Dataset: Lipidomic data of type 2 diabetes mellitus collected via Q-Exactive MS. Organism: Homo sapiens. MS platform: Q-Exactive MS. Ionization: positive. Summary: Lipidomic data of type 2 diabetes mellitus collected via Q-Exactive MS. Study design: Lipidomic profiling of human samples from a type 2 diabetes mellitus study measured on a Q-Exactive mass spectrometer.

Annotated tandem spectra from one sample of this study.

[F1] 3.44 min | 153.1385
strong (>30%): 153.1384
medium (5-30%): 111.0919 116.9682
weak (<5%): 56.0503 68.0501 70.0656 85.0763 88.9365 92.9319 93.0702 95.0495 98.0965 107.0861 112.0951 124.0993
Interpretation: The ion is C9H17N2+. Estimated probability 0.99.
Peaks: 68.0501: C4H6N+ | 70.0656: C4H8N+ | 85.0763: C4H9N2+ | 93.0702: C7H9+ | 98.0965: C6H12N+ | 107.0861: C8H11+ | 111.0919: C6H11N2+ | 153.1384: C9H17N2+ (precursor)

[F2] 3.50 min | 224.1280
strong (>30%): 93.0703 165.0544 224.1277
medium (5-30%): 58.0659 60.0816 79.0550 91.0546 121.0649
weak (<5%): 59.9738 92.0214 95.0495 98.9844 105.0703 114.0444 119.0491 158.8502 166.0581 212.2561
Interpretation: The ion is C12H18NO3+. Estimated probability 1.00.
Peaks: 58.0659: C3H8N+ | 60.0816: C3H10N+ | 79.0550: C6H7+ | 91.0546: C7H7+ | 93.0703: C7H9+ | 119.0491: C8H7O+ | 121.0649: C8H9O+ | 165.0544: C9H9O3+ | 224.1277: C12H18NO3+ (precursor)
Ranked candidates for C12H18NO3 [M]+: tyrosine betaine, C[N+](C)(C)C(Cc1ccc(O)cc1)C(=O)O, p=0.10 | C[N+](C)(C)CC(OC(=O)O)c1ccccc1 (in silico), p=0.05 | none of these, p=0.85

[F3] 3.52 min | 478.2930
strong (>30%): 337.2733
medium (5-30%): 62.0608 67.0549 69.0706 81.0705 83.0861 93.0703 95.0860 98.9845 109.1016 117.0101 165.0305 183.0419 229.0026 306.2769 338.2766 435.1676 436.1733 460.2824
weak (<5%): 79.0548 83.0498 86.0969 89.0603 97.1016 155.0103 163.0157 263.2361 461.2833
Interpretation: Lipid: LPE 18:2 (C23H44NO7P, [M+H]+).
Peaks: 62.0608: C2H8NO+ | 67.0549: C5H7+ | 69.0706: C5H9+ | 79.0548: C6H7+ | 81.0705: C6H9+ | 83.0498: C5H7O+ | 83.0861: C6H11+ | 93.0703: C7H9+ | 95.0860: C7H11+ | 98.9845: H4O4P+ | 109.1016: C8H13+ | 155.0103: C3H8O5P+ | 163.0157: C5H8O4P+ | 183.0419: C5H12O5P+ | 460.2824: C23H43NO6P+

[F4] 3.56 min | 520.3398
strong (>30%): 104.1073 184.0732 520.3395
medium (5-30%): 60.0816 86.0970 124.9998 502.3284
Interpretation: lysophosphatidylcholine; LPC 18:2; C26H50NO7P; [M+H]+. Double-bond position and branching are not determined.
Peaks: 60.0816: C3H10N+ | 86.0970: C5H12N+ | 104.1073: C5H14NO+ | 124.9998: C2H6O4P+ | 184.0732: C5H15NO4P+ | 520.3395: C26H51NO7P+ (precursor)

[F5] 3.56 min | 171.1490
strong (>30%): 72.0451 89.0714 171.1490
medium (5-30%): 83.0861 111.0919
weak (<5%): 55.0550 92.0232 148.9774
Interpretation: C9H19N2O+; most likely C9H18N2O as [M+H]+. No structure assigned. Estimated probability 0.92.
Peaks: 55.0550: C4H7+ | 72.0451: C3H6NO+ | 83.0861: C6H11+ | 89.0714: C3H9N2O+ | 111.0919: C6H11N2+ | 171.1490: C9H19N2O+ (precursor)
Ranked candidates for C9H18N2O [M+H]+: 3-Cyclohexyl-1,1-dimethylurea, CN(C)C(=O)NC1CCCCC1, p=0.28 | none of these, p=0.72

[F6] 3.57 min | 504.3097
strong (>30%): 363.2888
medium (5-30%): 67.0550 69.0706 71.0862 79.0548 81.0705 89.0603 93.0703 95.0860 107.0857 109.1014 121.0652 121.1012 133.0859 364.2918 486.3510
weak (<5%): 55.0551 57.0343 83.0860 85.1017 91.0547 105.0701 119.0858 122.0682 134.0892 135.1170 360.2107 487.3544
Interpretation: Level 3: LPE 20:3 | C25H46NO7P | [M+H]+. Double-bond position and branching are not determined.
Peaks: 57.0343: C3H5O+ | 67.0550: C5H7+ | 69.0706: C5H9+ | 71.0862: C5H11+ | 79.0548: C6H7+ | 81.0705: C6H9+ | 83.0860: C6H11+ | 91.0547: C7H7+ | 93.0703: C7H9+ | 95.0860: C7H11+ | 105.0701: C8H9+ | 107.0857: C8H11+ | 109.1014: C8H13+ | 121.0652: C8H9O+ | 121.1012: C9H13+

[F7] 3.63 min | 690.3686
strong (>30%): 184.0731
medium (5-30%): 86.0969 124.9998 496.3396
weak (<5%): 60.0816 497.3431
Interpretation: No annotation.

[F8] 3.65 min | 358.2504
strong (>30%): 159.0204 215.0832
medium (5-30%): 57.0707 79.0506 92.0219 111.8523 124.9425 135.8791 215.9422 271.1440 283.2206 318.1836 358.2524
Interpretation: No confident match or formula.
